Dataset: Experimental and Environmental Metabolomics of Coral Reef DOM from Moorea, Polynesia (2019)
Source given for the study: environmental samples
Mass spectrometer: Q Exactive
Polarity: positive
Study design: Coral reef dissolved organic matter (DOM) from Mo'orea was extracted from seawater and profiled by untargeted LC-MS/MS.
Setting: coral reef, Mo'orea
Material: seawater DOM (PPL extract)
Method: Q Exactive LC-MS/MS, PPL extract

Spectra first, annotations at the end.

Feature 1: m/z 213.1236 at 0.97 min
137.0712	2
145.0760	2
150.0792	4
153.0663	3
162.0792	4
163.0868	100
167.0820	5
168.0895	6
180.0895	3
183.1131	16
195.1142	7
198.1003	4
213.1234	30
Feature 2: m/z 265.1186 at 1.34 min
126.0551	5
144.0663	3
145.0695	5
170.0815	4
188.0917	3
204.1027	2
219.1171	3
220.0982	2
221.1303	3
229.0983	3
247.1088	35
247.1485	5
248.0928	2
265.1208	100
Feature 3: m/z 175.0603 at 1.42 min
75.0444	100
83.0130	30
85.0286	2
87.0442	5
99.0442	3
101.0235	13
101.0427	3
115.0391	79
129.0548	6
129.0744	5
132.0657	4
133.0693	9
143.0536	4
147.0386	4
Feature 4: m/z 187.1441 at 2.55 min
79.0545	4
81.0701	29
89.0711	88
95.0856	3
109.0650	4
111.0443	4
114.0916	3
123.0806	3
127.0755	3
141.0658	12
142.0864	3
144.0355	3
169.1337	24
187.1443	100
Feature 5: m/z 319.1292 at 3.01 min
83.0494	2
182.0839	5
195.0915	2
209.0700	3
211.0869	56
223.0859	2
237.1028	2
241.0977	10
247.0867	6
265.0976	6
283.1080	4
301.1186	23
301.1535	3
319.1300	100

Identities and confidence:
1 (213.1236): Ion formula C10H17N2O3+; adduct and structure open. Confidence 0.98.
2 (265.1186): Unknown.
3 (175.0603): Peaks explained: 129.0548 C6H9O3+, 115.0391 C5H7O3+, 101.0235 C4H5O3+, 87.0442 C4H7O2+, 83.0130 C4H3O2+, 75.0444 C3H7O2+. Ion formula C7H11O5+; adduct and structure open. Confidence 1.00.
4 (187.1441): Peaks explained: 89.0711 C3H9N2O+, 81.0701 C6H9+. Likely formula C9H18N2O2 ([M+H]+, ion C9H19N2O2+). Confidence 0.87.
5 (319.1292): Peaks explained: 301.1186 C16H17N2O4+, 211.0869 C13H11N2O+. Likely formula C16H18N2O5 ([M+H]+, ion C16H19N2O5+). Confidence 0.96.
Structure candidates for C16H18N2O5 [M+H]+, most likely first: 1-(1H-perimidin-2-yl)pentane-1,2,3,4,5-pentol, OCC(O)C(O)C(O)C(O)C1=Nc2cccc3cccc(c23)N1 16% | 1-(9H-pyrido[3,4-b]indol-1-yl)pentane-1,2,3,4,5-pentol, OCC(O)C(O)C(O)C(O)c1nccc2c1[nH]c1ccccc12 (in silico) 13% | 1-(1H-benzo[f]benzimidazol-2-yl)pentane-1,2,3,4,5-pentol, OCC(O)C(O)C(O)C(O)c1nc2cc3ccccc3cc2[nH]1 13% | OCc1cc2c([nH]c3ccccc32)c(C(O)C(O)C(O)CO)n1 6% | not listed 52%
